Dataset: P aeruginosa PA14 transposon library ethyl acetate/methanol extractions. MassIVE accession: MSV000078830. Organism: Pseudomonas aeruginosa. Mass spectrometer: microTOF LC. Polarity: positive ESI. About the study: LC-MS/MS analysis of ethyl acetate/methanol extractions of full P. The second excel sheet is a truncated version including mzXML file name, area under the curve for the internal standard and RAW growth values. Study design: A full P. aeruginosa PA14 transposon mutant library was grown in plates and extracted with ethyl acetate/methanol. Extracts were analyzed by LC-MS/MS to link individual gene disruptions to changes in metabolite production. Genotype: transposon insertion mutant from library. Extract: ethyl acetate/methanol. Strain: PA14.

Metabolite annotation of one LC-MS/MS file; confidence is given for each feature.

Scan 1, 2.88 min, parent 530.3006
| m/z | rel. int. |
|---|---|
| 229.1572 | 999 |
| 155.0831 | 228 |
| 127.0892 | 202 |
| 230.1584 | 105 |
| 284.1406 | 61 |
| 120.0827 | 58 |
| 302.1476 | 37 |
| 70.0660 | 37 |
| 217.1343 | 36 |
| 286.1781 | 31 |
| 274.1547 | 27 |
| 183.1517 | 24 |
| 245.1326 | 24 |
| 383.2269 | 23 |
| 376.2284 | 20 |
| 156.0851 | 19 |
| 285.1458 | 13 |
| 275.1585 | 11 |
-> Ion C27H40N5O6+, likely [M+H]+ of C27H39N5O6; structure open. Class: Polypeptides.
Candidates for C27H39N5O6 [M+H]+, with the chance of each: CCC(C)C(NC(=O)C1CCCN1C(=O)C(Cc1ccccc1)NC(=O)C1CCCN1C(=O)CN)C(=O)O (0.49); CC(C)CC(NC(=O)C1CCCN1C(=O)C(Cc1ccccc1)NC(=O)C1CCCN1C(=O)CN)C(=O)O (0.21); none of these (0.30)
Peaks: m/z 155.0831 C7H11N2O2+

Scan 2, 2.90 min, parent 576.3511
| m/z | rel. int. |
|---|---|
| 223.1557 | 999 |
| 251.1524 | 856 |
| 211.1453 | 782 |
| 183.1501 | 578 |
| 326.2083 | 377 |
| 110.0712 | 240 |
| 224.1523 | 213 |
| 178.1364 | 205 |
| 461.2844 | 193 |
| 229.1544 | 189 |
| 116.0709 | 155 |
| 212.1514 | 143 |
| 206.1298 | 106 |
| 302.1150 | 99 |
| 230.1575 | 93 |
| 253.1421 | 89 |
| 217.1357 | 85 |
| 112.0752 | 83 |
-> Ion C28H46N7O6+, likely [M+H]+ of C28H45N7O6; structure open. Class: Polypeptides.
Candidates for C28H45N7O6 [M+H]+, with the chance of each: CC(C)CC(NC(=O)C1CCCN1C(=O)C(CC(C)C)NC(=O)C(N)Cc1cnc[nH]1)C(=O)N1CCCC1C(=O)O (0.18); CCC(C)C(NC(=O)C(N)Cc1cnc[nH]1)C(=O)N1CCCC1C(=O)NC(CC(C)C)C(=O)N1CCCC1C(=O)O (in silico) (0.07); CCC(C)C(NC(=O)C1CCCN1C(=O)C(NC(=O)C(N)Cc1cnc[nH]1)C(C)CC)C(=O)N1CCCC1C(=O)O (in silico) (0.05); CC(C)CC(N)C(=O)NC(Cc1cnc[nH]1)C(=O)N1CCCC1C(=O)NC(CC(C)C)C(=O)N1CCCC1C(=O)O (in silico) (0.03); none of these (0.67)
Peaks: m/z 110.0712 C5H8N3+; m/z 112.0752 C6H10NO+; m/z 116.0709 C5H10NO2+; m/z 183.1501 C10H19N2O+; m/z 206.1298 C11H16N3O+; m/z 211.1453 C11H19N2O2+; m/z 217.1357 C13H17N2O+; m/z 224.1523 C10H18N5O+; m/z 229.1544 C11H21N2O3+

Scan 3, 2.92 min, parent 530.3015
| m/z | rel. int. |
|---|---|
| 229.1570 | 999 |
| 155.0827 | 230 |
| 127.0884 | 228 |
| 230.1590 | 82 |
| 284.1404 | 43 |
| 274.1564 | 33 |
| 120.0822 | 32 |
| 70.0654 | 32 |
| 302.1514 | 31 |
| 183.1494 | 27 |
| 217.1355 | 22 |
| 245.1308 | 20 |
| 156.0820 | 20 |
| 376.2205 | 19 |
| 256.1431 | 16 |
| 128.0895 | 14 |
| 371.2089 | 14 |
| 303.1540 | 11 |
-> Ion C27H40N5O6+, likely [M+H]+ of C27H39N5O6; structure open. Class: Polypeptides.
Candidates for C27H39N5O6 [M+H]+, with the chance of each: CCC(C)C(NC(=O)C1CCCN1C(=O)C(Cc1ccccc1)NC(=O)C1CCCN1C(=O)CN)C(=O)O (0.49); CC(C)CC(NC(=O)C1CCCN1C(=O)C(Cc1ccccc1)NC(=O)C1CCCN1C(=O)CN)C(=O)O (0.21); none of these (0.30)
Peaks: m/z 127.0884 C6H11N2O+; m/z 155.0827 C7H11N2O2+

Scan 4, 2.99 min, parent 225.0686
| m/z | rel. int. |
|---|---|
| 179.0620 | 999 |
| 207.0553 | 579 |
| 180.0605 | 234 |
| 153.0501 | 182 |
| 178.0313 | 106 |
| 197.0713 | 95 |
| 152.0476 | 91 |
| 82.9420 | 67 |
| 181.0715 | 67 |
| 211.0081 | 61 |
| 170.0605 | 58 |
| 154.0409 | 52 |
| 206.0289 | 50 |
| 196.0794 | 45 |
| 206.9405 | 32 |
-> phenazine-1-carboxylic acid, O=C(O)c1cccc2nc3ccccc3nc12; C13H8N2O2, [M+H]+. No standard was run. Class: Diazanaphthalenes.
Candidates for C13H8N2O2 [M+H]+, with the chance of each: phenazine-1-carboxylic acid, O=C(O)c1cccc2nc3ccccc3nc12 (0.98); none of these (0.02)
Peaks: m/z 152.0476 C11H6N+ loss of C2H3NO2; m/z 170.0605 C11H8NO+ loss of C2HNO; m/z 179.0620 C12H7N2+ loss of CH2O2; m/z 197.0713 C12H9N2O+ loss of CO; m/z 207.0553 C13H7N2O+ loss of H2O

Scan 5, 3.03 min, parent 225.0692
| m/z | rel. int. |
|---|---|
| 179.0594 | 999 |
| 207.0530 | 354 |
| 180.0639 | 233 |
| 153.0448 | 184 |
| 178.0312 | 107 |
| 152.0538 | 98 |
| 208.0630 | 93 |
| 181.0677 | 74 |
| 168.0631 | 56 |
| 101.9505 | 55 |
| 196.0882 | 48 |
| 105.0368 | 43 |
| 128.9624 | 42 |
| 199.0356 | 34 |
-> phenazine-1-carboxylic acid, O=C(O)c1cccc2nc3ccccc3nc12; C13H8N2O2, [M+H]+. No standard was run. Class: Diazanaphthalenes.
Candidates for C13H8N2O2 [M+H]+, with the chance of each: phenazine-1-carboxylic acid, O=C(O)c1cccc2nc3ccccc3nc12 (0.97); none of these (0.03)
Peaks: m/z 179.0594 C12H7N2+ loss of CH2O2; m/z 207.0530 C13H7N2O+ loss of H2O

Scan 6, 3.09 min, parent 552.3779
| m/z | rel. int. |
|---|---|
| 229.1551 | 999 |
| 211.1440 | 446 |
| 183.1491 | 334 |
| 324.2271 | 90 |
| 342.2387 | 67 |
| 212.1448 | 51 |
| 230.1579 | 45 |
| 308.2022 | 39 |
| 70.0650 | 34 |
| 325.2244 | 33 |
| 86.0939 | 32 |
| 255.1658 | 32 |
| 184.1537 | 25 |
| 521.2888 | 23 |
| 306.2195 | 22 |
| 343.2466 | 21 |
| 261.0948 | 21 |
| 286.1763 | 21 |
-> Ion C28H50N5O6+, likely [M+H]+ of C28H49N5O6; structure open.
Candidates for C28H49N5O6 [M+H]+, with the chance of each: CC(C)CC(N)C(=O)N1CCCC1C(=O)NC(CC(C)C)C(=O)N1CCCC1C(=O)NC(CC(C)C)C(=O)O (0.33); CCC(C)C(N)C(=O)N1CCCC1C(=O)NC(C(=O)N1CCCC1C(=O)NC(C(=O)O)C(C)CC)C(C)CC (in silico) (0.10); none of these (0.57)
Peaks: m/z 183.1491 C10H19N2O+; m/z 211.1440 C11H19N2O2+; m/z 229.1551 C11H21N2O3+

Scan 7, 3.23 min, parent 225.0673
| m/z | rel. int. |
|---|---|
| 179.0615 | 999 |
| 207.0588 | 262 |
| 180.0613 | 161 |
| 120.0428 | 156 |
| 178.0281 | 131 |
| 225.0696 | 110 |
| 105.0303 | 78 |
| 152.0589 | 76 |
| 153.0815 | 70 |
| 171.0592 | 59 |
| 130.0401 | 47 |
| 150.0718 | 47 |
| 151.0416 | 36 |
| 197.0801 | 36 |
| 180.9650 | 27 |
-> phenazine-1-carboxylic acid, O=C(O)c1cccc2nc3ccccc3nc12; C13H8N2O2, [M+H]+. No standard was run. Class: Diazanaphthalenes.
Candidates for C13H8N2O2 [M+H]+, with the chance of each: phenazine-1-carboxylic acid, O=C(O)c1cccc2nc3ccccc3nc12 (0.90); none of these (0.10)
Peaks: m/z 120.0428 C7H6NO+; m/z 179.0615 C12H7N2+ loss of CH2O2

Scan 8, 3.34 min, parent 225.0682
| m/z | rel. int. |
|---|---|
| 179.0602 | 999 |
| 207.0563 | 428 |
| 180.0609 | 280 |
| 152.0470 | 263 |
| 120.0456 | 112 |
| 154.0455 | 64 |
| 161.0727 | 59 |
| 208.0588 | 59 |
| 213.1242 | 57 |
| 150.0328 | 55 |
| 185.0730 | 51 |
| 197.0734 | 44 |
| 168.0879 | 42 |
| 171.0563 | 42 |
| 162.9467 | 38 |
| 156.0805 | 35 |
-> phenazine-1-carboxylic acid, O=C(O)c1cccc2nc3ccccc3nc12; C13H8N2O2, [M+H]+. No standard was run. Class: Diazanaphthalenes.
Candidates for C13H8N2O2 [M+H]+, with the chance of each: phenazine-1-carboxylic acid, O=C(O)c1cccc2nc3ccccc3nc12 (0.97); none of these (0.03)
Peaks: m/z 120.0456 C7H6NO+; m/z 171.0563 C10H7N2O+ loss of C3H2O; m/z 179.0602 C12H7N2+ loss of CH2O2; m/z 207.0563 C13H7N2O+ loss of H2O

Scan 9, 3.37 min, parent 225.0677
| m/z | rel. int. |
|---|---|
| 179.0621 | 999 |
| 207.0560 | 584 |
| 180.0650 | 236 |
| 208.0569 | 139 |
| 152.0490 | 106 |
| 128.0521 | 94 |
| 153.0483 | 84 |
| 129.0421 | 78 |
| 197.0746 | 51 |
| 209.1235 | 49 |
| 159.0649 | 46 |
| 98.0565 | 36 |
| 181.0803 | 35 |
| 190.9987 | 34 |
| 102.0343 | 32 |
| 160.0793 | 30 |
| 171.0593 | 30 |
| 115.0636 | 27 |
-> phenazine-1-carboxylic acid, O=C(O)c1cccc2nc3ccccc3nc12; C13H8N2O2, [M+H]+. No standard was run. Class: Diazanaphthalenes.
Candidates for C13H8N2O2 [M+H]+, with the chance of each: phenazine-1-carboxylic acid, O=C(O)c1cccc2nc3ccccc3nc12 (0.98); none of these (0.02)
Peaks: m/z 152.0490 C11H6N+ loss of C2H3NO2; m/z 179.0621 C12H7N2+ loss of CH2O2; m/z 207.0560 C13H7N2O+ loss of H2O

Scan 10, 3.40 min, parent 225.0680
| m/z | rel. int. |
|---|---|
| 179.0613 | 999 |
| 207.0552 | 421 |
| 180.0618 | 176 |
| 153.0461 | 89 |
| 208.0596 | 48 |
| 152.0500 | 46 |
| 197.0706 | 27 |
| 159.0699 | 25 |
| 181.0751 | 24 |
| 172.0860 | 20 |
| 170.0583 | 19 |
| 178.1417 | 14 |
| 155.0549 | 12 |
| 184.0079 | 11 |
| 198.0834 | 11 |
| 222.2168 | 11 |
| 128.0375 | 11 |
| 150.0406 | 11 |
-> phenazine-1-carboxylic acid, O=C(O)c1cccc2nc3ccccc3nc12; C13H8N2O2, [M+H]+. No standard was run. Class: Diazanaphthalenes.
Candidates for C13H8N2O2 [M+H]+, with the chance of each: phenazine-1-carboxylic acid, O=C(O)c1cccc2nc3ccccc3nc12 (0.96); none of these (0.04)
Peaks: m/z 152.0500 C11H6N+ loss of C2H3NO2; m/z 179.0613 C12H7N2+ loss of CH2O2; m/z 207.0552 C13H7N2O+ loss of H2O

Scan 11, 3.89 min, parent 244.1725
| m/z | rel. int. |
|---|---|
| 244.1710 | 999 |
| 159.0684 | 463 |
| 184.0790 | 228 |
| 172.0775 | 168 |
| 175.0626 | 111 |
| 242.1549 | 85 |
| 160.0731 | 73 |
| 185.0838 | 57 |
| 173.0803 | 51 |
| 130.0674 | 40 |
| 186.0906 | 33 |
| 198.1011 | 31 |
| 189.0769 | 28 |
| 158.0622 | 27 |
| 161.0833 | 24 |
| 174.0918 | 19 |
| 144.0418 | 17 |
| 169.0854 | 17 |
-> HHQ, CCCCCCCc1cc(=O)c2ccccc2[nH]1; C16H21NO, [M+H]+. No standard was run. Class: Quinolines and derivatives.
Candidates for C16H21NO [M+H]+, with the chance of each: HHQ, CCCCCCCc1cc(=O)c2ccccc2[nH]1 (0.93); none of these (0.07)
Peaks: m/z 172.0775 C11H10NO+ (piece *CCc1cc(=O)c2ccccc2[nH]1); m/z 174.0918 C11H12NO+ (piece *CCc1cc(=O)c2ccccc2[nH]1); m/z 186.0906 C12H12NO+ (piece *CCCc1cc(=O)c2ccccc2[nH]1); m/z 244.1710 precursor

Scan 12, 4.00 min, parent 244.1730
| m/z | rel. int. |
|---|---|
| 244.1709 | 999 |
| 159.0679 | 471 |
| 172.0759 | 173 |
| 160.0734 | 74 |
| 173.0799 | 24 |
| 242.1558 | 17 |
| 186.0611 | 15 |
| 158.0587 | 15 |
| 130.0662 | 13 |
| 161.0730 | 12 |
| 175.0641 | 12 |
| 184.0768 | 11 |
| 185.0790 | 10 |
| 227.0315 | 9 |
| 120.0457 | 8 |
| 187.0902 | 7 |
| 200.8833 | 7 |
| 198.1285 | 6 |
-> HHQ, CCCCCCCc1cc(=O)c2ccccc2[nH]1; C16H21NO, [M+H]+. No standard was run. Class: Quinolines and derivatives.
Candidates for C16H21NO [M+H]+, with the chance of each: HHQ, CCCCCCCc1cc(=O)c2ccccc2[nH]1 (0.98); none of these (0.02)
Peaks: m/z 172.0759 C11H10NO+ (piece *CCc1cc(=O)c2ccccc2[nH]1); m/z 244.1709 precursor

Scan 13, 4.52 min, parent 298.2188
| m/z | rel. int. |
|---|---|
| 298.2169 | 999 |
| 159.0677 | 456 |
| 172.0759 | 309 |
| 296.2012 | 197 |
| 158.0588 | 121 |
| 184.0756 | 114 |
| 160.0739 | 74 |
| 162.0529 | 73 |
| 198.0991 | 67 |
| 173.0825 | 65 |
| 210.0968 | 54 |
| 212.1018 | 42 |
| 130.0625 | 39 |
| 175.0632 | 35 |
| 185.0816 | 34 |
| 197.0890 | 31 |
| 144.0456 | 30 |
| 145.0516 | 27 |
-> Ion C20H28NO+, likely [M+H]+ of C20H27NO; structure open. Class: Quinolines and derivatives.
Candidates for C20H27NO [M+H]+, with the chance of each: 2-[(Z)-undec-4-enyl]-1H-quinolin-4-one, CCCCCCC=CCCCc1cc(=O)c2ccccc2[nH]1 (0.26); 3-ethyl-2-non-1-enyl-1H-quinolin-4-one, CCCCCCCC=Cc1[nH]c2ccccc2c(=O)c1CC (0.03); none of these (0.71)
Peaks: m/z 144.0456 C9H6NO+; m/z 158.0588 C10H8NO+; m/z 172.0759 C11H10NO+; m/z 184.0756 C12H10NO+; m/z 298.2169 precursor

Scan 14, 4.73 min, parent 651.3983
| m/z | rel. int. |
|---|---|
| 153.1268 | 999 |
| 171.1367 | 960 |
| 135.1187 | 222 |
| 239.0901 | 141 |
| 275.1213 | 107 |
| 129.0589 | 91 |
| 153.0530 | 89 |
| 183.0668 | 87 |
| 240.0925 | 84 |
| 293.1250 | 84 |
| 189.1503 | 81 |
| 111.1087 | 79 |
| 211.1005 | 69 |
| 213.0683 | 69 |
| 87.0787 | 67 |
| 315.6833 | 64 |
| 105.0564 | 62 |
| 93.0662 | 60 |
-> Ion C32H59O13+, likely [M+H]+ of C32H58O13; structure open. Class: Fatty Acyls.
Candidates for C32H58O13 [M+H]+, with the chance of each: Rha-Rha-C10-C10, CCCCCCCC(CC(=O)O)OC(=O)CC(CCCCCCC)OC1OC(C)C(O)C(O)C1OC1OC(C)C(O)C(O)C1O (0.49); CCCCCCCC(CC(=O)O)OC(=O)CC(CCCCCCC)OC1OC(C)C(O)C(OC2OC(C)C(O)C(O)C2O)C1O (0.10); none of these (0.41)
Peaks: m/z 87.0787 C5H11O+; m/z 105.0564 C4H9O3+; m/z 153.0530 C8H9O3+; m/z 153.1268 C10H17O+; m/z 171.1367 C10H19O2+; m/z 183.0668 C9H11O4+; m/z 189.1503 C10H21O3+; m/z 213.0683 C17H9+; m/z 239.0901 C12H15O5+; m/z 293.1250 C12H21O8+

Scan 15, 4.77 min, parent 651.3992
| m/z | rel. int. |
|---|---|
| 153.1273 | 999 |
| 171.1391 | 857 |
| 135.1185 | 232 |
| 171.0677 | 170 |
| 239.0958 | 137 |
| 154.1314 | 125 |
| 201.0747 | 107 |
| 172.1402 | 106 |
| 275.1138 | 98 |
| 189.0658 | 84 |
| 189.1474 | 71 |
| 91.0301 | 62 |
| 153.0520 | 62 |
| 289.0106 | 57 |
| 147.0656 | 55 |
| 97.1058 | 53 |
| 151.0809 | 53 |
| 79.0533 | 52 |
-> Ion C32H59O13+, likely [M+H]+ of C32H58O13; structure open. Class: Fatty Acyls.
Candidates for C32H58O13 [M+H]+, with the chance of each: Rha-Rha-C10-C10, CCCCCCCC(CC(=O)O)OC(=O)CC(CCCCCCC)OC1OC(C)C(O)C(O)C1OC1OC(C)C(O)C(O)C1O (0.50); CCCCCCCC(CC(=O)O)OC(=O)CC(CCCCCCC)OC1OC(C)C(O)C(OC2OC(C)C(O)C(O)C2O)C1O (0.08); none of these (0.42)
Peaks: m/z 79.0533 C6H7+; m/z 135.1185 C10H15+; m/z 147.0656 C6H11O4+; m/z 153.1273 C10H17O+; m/z 171.1391 C10H19O2+; m/z 189.1474 C10H21O3+; m/z 201.0747 C9H13O5+; m/z 275.1138 C12H19O7+

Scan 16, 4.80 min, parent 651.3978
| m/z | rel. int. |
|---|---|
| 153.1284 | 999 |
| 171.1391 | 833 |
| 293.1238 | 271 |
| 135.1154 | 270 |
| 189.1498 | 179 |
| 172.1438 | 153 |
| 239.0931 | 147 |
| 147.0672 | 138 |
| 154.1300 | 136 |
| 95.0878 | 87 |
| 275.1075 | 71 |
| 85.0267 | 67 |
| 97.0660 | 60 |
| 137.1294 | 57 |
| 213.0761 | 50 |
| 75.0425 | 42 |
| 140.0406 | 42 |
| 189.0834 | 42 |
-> Ion C32H59O13+, likely [M+H]+ of C32H58O13; structure open. Class: Fatty Acyls.
Candidates for C32H58O13 [M+H]+, with the chance of each: Rha-Rha-C10-C10, CCCCCCCC(CC(=O)O)OC(=O)CC(CCCCCCC)OC1OC(C)C(O)C(O)C1OC1OC(C)C(O)C(O)C1O (0.49); CCCCCCCC(CC(=O)O)OC(=O)CC(CCCCCCC)OC1OC(C)C(O)C(OC2OC(C)C(O)C(O)C2O)C1O (0.10); none of these (0.41)
Peaks: m/z 75.0425 C3H7O2+; m/z 85.0267 C4H5O2+; m/z 97.0660 C6H9O+; m/z 135.1154 C10H15+; m/z 153.1284 C10H17O+; m/z 171.1391 C10H19O2+; m/z 189.1498 C10H21O3+; m/z 213.0761 C10H13O5+; m/z 239.0931 C12H15O5+; m/z 275.1075 C19H15O2+; m/z 293.1238 C12H21O8+

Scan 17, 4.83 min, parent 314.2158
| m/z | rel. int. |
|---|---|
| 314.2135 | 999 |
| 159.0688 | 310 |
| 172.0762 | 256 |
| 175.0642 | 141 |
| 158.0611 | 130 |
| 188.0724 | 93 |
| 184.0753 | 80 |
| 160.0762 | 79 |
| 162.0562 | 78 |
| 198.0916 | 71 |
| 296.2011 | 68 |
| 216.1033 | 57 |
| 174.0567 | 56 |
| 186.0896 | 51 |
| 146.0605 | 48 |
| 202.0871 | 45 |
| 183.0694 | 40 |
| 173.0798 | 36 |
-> Ion C20H28NO2+, likely [M+H]+ of C20H27NO2; structure open. Class: Quinolines and derivatives.
Candidates for C20H27NO2 [M+H]+, with the chance of each: 2-((Z)-undec-4'-enyl)-4-hydroxyquinoline N-oxide, CCCCCCC=CCCCc1cc(O)c2ccccc2[n+]1[O-] (0.30); none of these (0.70)
Peaks: m/z 146.0605 C9H8NO+; m/z 158.0611 C10H8NO+; m/z 160.0762 C10H10NO+; m/z 162.0562 C9H8NO2+; m/z 172.0762 C11H10NO+; m/z 174.0567 C10H8NO2+; m/z 184.0753 C12H10NO+; m/z 186.0896 C12H12NO+; m/z 188.0724 C11H10NO2+; m/z 198.0916 C13H12NO+; m/z 202.0871 C12H12NO2+; m/z 216.1033 C13H14NO2+ loss of C7H14; m/z 296.2011 C20H26NO+ loss of H2O; m/z 314.2135 precursor

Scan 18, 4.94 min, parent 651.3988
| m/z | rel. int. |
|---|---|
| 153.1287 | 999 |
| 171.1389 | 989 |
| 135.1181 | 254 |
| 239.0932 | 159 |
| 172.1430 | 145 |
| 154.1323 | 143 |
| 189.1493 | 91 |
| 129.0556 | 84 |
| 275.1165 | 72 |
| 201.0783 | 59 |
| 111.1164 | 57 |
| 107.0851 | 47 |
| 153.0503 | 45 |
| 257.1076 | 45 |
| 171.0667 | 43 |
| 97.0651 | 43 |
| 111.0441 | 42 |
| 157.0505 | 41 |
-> Ion formula C32H59O13+; adduct and structure open. Class: Fatty Acyls.
Peaks: m/z 97.0651 C6H9O+; m/z 107.0851 C8H11+; m/z 111.0441 C6H7O2+; m/z 111.1164 C8H15+; m/z 129.0556 C6H9O3+; m/z 135.1181 C10H15+; m/z 153.1287 C10H17O+; m/z 157.0505 C7H9O4+; m/z 171.0667 C8H11O4+; m/z 171.1389 C10H19O2+; m/z 189.1493 C10H21O3+; m/z 239.0932 C12H15O5+

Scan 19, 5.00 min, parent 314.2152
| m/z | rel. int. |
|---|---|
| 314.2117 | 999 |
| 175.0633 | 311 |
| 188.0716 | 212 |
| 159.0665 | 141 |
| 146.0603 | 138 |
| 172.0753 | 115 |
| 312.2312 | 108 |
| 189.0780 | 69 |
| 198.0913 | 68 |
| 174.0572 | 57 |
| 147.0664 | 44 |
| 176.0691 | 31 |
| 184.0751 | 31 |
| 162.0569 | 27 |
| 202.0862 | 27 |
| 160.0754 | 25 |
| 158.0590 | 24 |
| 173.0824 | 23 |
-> Ion C20H28NO2+, likely [M+H]+ of C20H27NO2; structure open. Class: Quinolines and derivatives.
Candidates for C20H27NO2 [M+H]+, with the chance of each: CCCCCCCCCC=Cc1cc(=O)c2ccccc2n1O (in silico) (0.15); none of these (0.85)
Peaks: m/z 146.0603 C9H8NO+; m/z 158.0590 C10H8NO+; m/z 160.0754 C10H10NO+; m/z 162.0569 C9H8NO2+; m/z 172.0753 C11H10NO+; m/z 184.0751 C12H10NO+; m/z 188.0716 C11H10NO2+; m/z 198.0913 C13H12NO+; m/z 202.0862 C12H12NO2+; m/z 314.2117 precursor

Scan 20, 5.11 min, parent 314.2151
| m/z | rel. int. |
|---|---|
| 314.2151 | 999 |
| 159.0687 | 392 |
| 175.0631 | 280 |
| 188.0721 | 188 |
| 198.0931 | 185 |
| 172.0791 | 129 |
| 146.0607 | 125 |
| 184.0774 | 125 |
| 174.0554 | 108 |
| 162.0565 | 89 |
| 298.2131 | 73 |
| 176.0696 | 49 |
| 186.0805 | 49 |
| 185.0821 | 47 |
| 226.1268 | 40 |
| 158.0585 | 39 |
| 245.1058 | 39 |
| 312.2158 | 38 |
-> Ion C20H28NO2+, likely [M+H]+ of C20H27NO2; structure open. Class: Quinolines and derivatives.
Candidates for C20H27NO2 [M+H]+, with the chance of each: CCCCCCCCCC=Cc1cc(=O)c2ccccc2n1O (in silico) (0.15); none of these (0.85)
Peaks: m/z 146.0607 C9H8NO+; m/z 158.0585 C10H8NO+; m/z 162.0565 C9H8NO2+; m/z 174.0554 C10H8NO2+; m/z 176.0696 C10H10NO2+; m/z 184.0774 C12H10NO+; m/z 188.0721 C11H10NO2+; m/z 198.0931 C13H12NO+; m/z 314.2151 precursor

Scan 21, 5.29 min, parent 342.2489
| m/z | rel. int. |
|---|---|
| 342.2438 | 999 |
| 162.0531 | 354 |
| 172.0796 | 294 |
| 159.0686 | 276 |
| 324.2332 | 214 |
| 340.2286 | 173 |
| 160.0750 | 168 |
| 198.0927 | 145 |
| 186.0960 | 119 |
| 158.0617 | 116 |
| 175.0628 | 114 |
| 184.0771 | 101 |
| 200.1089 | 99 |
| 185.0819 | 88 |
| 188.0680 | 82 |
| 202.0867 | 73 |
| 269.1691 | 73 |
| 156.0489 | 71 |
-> Ion C22H32NO2+, likely [M+H]+ of C22H31NO2; structure open. Class: Quinolines and derivatives.
Peaks: m/z 158.0617 C10H8NO+; m/z 160.0750 C10H10NO+; m/z 162.0531 C9H8NO2+; m/z 184.0771 C12H10NO+; m/z 198.0927 C13H12NO+; m/z 200.1089 C13H14NO+; m/z 202.0867 C12H12NO2+; m/z 324.2332 C22H30NO+ loss of H2O; m/z 342.2438 precursor

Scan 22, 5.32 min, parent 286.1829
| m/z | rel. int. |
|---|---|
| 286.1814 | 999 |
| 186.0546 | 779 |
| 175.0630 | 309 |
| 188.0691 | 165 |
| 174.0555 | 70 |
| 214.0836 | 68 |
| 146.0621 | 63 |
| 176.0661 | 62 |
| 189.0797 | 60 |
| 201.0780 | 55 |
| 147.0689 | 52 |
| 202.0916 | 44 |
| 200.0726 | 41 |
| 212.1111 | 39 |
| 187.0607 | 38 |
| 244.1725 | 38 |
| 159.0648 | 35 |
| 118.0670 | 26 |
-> Ion C18H24NO2+, likely [M+H]+ of C18H23NO2; structure open. Class: Quinolines and derivatives.
Candidates for C18H23NO2 [M+H]+, with the chance of each: 1-hydroxy-2-(non-1-en-1-yl)quinolin-4-one, CCCCCCCC=Cc1cc(=O)c2ccccc2n1O (0.30); CCCCCCCC=Cc1[nH]c2ccccc2c(=O)c1O (in silico) (0.12); none of these (0.58)
Peaks: m/z 174.0555 C10H8NO2+; m/z 186.0546 C11H8NO2+; m/z 188.0691 C11H10NO2+ loss of C7H14; m/z 200.0726 C12H10NO2+ loss of C6H14; m/z 286.1814 precursor

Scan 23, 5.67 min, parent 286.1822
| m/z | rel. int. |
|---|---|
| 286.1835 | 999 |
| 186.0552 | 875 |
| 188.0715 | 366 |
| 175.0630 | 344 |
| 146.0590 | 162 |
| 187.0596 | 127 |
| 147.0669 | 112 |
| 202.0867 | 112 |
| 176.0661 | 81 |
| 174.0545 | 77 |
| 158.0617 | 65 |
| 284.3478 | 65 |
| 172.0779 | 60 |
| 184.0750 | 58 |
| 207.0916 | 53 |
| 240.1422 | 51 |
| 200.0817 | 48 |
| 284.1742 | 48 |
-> Ion C18H24NO2+, likely [M+H]+ of C18H23NO2; structure open. Class: Quinolines and derivatives.
Candidates for C18H23NO2 [M+H]+, with the chance of each: 1-hydroxy-2-(non-1-en-1-yl)quinolin-4-one, CCCCCCCC=Cc1cc(=O)c2ccccc2n1O (0.30); CCCCCCCC=Cc1[nH]c2ccccc2c(=O)c1O (in silico) (0.12); none of these (0.58)
Peaks: m/z 146.0590 C9H8NO+; m/z 158.0617 C10H8NO+; m/z 174.0545 C10H8NO2+; m/z 184.0750 C12H10NO+; m/z 186.0552 C11H8NO2+; m/z 188.0715 C11H10NO2+ loss of C7H14; m/z 202.0867 C12H12NO2+ loss of C6H12; m/z 286.1835 precursor

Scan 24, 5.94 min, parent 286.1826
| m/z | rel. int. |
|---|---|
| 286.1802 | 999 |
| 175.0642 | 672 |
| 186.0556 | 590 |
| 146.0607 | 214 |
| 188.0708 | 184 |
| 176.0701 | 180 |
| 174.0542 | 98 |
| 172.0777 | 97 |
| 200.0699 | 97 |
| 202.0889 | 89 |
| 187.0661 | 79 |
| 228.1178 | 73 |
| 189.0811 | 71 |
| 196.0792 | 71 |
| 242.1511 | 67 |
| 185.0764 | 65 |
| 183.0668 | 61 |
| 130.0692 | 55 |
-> Ion C18H24NO2+, likely [M+H]+ of C18H23NO2; structure open. Class: Quinolines and derivatives.
Candidates for C18H23NO2 [M+H]+, with the chance of each: 1-hydroxy-2-(non-1-en-1-yl)quinolin-4-one, CCCCCCCC=Cc1cc(=O)c2ccccc2n1O (0.30); CCCCCCCC=Cc1[nH]c2ccccc2c(=O)c1O (in silico) (0.12); none of these (0.58)
Peaks: m/z 146.0607 C9H8NO+; m/z 172.0777 C11H10NO+; m/z 174.0542 C10H8NO2+; m/z 186.0556 C11H8NO2+; m/z 188.0708 C11H10NO2+ loss of C7H14; m/z 200.0699 C12H10NO2+ loss of C6H14; m/z 242.1511 C16H20NO+ loss of C2H4O; m/z 286.1802 precursor

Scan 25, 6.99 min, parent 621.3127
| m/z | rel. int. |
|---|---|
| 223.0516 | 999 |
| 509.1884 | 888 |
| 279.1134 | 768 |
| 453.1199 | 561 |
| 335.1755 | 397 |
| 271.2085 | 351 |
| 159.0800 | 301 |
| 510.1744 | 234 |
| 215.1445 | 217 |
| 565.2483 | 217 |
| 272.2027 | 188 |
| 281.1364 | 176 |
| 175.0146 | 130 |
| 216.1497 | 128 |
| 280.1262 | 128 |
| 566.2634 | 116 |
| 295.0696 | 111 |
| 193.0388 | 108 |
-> Ion C33H51O7P2+, likely [M+H]+ of C33H50O7P2; structure open.
Candidates for C33H50O7P2 [M+H]+, with the chance of each: CC(C)(C)c1ccc(OP2OCC3(CO2)COP(=O)(Oc2ccc(C(C)(C)C)cc2C(C)(C)C)OC3)c(C(C)(C)C)c1 (0.45); none of these (0.55)
Peaks: m/z 159.0800 C11H11O+; m/z 175.0146 C6H8O4P+; m/z 193.0388 C3H15O5P2+; m/z 215.1445 C15H19O+; m/z 271.2085 C19H27O+; m/z 453.1199 C21H27O7P2+; m/z 509.1884 C25H35O7P2+; m/z 565.2483 C29H43O7P2+ loss of C4H8

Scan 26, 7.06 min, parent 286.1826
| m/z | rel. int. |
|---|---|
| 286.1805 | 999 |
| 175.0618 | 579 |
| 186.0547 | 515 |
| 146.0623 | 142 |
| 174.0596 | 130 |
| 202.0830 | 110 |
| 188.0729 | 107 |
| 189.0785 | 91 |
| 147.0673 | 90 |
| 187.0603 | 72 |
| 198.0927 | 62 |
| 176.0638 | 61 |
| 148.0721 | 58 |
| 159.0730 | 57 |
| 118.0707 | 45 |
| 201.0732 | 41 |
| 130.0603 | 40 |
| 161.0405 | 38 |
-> Ion C18H24NO2+, likely [M+H]+ of C18H23NO2; structure open. Class: Quinolines and derivatives.
Candidates for C18H23NO2 [M+H]+, with the chance of each: 1-hydroxy-2-(non-1-en-1-yl)quinolin-4-one, CCCCCCCC=Cc1cc(=O)c2ccccc2n1O (0.30); CCCCCCCC=Cc1[nH]c2ccccc2c(=O)c1O (in silico) (0.12); none of these (0.58)
Peaks: m/z 186.0547 C11H8NO2+; m/z 198.0927 C13H12NO+ loss of C5H12O; m/z 286.1805 precursor

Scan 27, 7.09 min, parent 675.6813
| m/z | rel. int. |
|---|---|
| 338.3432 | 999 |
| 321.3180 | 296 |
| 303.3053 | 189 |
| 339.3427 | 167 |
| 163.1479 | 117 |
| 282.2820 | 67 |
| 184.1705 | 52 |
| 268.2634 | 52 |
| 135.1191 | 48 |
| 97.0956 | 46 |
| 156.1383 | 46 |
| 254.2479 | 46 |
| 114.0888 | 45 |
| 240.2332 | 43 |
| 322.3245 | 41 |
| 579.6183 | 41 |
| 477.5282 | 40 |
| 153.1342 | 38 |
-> Ion formula C44H87N2O2+; adduct and structure open. Class: Fatty Acyls.
Peaks: m/z 156.1383 C9H18NO+; m/z 163.1479 C12H19+; m/z 184.1705 C11H22NO+; m/z 240.2332 C15H30NO+; m/z 254.2479 C16H32NO+; m/z 268.2634 C17H34NO+; m/z 282.2820 C18H36NO+; m/z 303.3053 C22H39+; m/z 321.3180 C22H41O+; m/z 338.3432 C22H44NO+; m/z 579.6183 C38H79N2O+ loss of C6H8O

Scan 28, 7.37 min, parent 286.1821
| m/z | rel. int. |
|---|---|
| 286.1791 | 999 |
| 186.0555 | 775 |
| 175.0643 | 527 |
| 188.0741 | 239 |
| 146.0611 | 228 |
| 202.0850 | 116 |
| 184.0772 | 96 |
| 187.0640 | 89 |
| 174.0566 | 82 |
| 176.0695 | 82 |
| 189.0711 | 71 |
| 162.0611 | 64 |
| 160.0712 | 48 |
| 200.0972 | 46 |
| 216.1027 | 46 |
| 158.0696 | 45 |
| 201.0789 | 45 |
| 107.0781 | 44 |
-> Ion C18H24NO2+, likely [M+H]+ of C18H23NO2; structure open. Class: Quinolines and derivatives.
Candidates for C18H23NO2 [M+H]+, with the chance of each: 1-hydroxy-2-(non-1-en-1-yl)quinolin-4-one, CCCCCCCC=Cc1cc(=O)c2ccccc2n1O (0.30); CCCCCCCC=Cc1[nH]c2ccccc2c(=O)c1O (in silico) (0.12); none of these (0.58)
Peaks: m/z 146.0611 C9H8NO+; m/z 174.0566 C10H8NO2+; m/z 184.0772 C12H10NO+; m/z 186.0555 C11H8NO2+; m/z 202.0850 C12H12NO2+ loss of C6H12; m/z 216.1027 C13H14NO2+ loss of C5H10; m/z 286.1791 precursor

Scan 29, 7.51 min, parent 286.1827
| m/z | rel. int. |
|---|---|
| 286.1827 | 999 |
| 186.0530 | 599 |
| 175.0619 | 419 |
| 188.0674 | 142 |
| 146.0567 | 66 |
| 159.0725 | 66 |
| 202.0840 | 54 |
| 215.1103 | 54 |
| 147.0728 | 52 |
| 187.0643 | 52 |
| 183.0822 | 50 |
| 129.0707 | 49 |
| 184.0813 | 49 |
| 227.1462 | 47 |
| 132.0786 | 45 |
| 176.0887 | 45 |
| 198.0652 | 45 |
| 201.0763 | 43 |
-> Ion C18H24NO2+, likely [M+H]+ of C18H23NO2; structure open. Class: Quinolines and derivatives.
Candidates for C18H23NO2 [M+H]+, with the chance of each: 1-hydroxy-2-(non-1-en-1-yl)quinolin-4-one, CCCCCCCC=Cc1cc(=O)c2ccccc2n1O (0.30); CCCCCCCC=Cc1[nH]c2ccccc2c(=O)c1O (in silico) (0.12); none of these (0.58)
Peaks: m/z 129.0707 C10H9+; m/z 183.0822 C13H11O+; m/z 186.0530 C11H8NO2+; m/z 202.0840 C12H12NO2+ loss of C6H12; m/z 286.1827 precursor
